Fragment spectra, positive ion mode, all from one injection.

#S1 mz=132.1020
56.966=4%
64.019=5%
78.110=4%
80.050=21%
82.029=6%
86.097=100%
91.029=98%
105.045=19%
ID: Likely formula C6H13NO2 ([M+H]+, ion C6H14NO2+). Class: Carboxylic acids and derivatives. Estimated probability 0.99. Retention 2 s.
Candidates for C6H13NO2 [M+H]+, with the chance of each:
Leucine, CC(C)CC(N)C(=O)O, p=22%
Norleucine, CCCCC(N)C(=O)O, p=15%
Isoleucine, CCC(C)C(N)C(=O)O, p=7%
something else, p=56%
Peak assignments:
80.050 C5H6N+ (loss of CH8O2)
86.097 C5H12N+ (loss of CH2O2)

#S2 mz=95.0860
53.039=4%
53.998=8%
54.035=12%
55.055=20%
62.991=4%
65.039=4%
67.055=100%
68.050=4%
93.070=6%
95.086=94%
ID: The ion is C7H11+. Estimated probability 1.00. Retention 2 s.
Candidates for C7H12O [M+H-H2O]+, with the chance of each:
2E,4Z-Heptadien-1-ol, CCC=CC=CCO, p=13%
something else, p=87%
Peak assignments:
53.039 C4H5+ (loss of C3H6)
55.055 C4H7+ (loss of C3H4)
65.039 C5H5+ (loss of C2H6)
67.055 C5H7+ (loss of C2H4)
95.086 precursor

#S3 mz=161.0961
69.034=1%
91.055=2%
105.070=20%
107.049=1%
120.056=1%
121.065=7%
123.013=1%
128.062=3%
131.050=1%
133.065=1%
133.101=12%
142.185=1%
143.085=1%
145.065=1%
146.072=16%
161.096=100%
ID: The ion is C11H13O+. Estimated probability 1.00. Retention 11 s.
Candidates, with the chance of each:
2,8-dimethyl-3,4-dihydro-2H-chromen-4-ol, Cc1cccc2c1OC(C)CC2O as [M+H-H2O]+, p=4%
2,6-dimethyl-2H-chromene, Cc1ccc2c(c1)C=CC(C)O2 as [M+H]+, p=3%
2,7-dimethyl-2H-chromene, Cc1ccc2c(c1)OC(C)C=C2 as [M+H]+, p=3%
Cc1ccc2c(c1)C(O)C(C)CO2 as [M+H-H2O]+ (in silico), p=3%
something else, p=87%
Peak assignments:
91.055 C7H7+ (loss of C4H6O)
105.070 C8H9+ (loss of C3H4O)
121.065 C8H9O+ (loss of C3H4)
128.062 C10H8+•
133.065 C9H9O+ (loss of C2H4)
133.101 C10H13+ (loss of CO)
145.065 C10H9O+ (loss of CH4)
146.072 C10H10O+•
161.096 precursor

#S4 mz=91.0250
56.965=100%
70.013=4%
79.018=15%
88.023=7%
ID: No annotation. Retention 42 s.

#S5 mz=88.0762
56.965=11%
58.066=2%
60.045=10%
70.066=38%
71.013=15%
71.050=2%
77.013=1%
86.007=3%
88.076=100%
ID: Likely formula C4H9NO ([M+H]+, ion C4H10NO+). Estimated probability 0.90. Retention 68 s.
Candidates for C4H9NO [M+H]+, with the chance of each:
N-ethylacetamide, CCNC(C)=O, p=43%
3-methylazetidin-2-ol, CC1CNC1O, p=6%
1-methylazetidin-2-ol, CN1CCC1O, p=6%
2-methylazetidin-2-ol, CC1(O)CCN1, p=4%
something else, p=41%
Peak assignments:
58.066 C3H8N+ (loss of CH2O)
60.045 C2H6NO+ (loss of C2H4)
70.066 C4H8N+ (loss of H2O)
71.050 C4H7O+ (loss of NH3)
88.076 precursor

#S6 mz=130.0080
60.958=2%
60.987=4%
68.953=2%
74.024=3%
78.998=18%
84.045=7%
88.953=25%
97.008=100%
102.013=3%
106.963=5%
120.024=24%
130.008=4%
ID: No confident match or formula. Retention 101 s.

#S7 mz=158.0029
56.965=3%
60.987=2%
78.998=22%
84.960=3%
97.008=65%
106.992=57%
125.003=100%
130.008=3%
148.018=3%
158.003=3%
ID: Unassigned. Retention 125 s.

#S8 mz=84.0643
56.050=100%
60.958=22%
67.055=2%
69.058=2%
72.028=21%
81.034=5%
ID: No confident match or formula. Retention 132 s.

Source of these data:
Instrument: Q Exactive Plus
Material: backyard soil
Extract: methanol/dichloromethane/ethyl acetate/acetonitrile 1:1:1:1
State: FL
Setting: city: Saint Petersburg
Method: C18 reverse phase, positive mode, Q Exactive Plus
Title: Universtiy of Oklahoma USA soils 2019
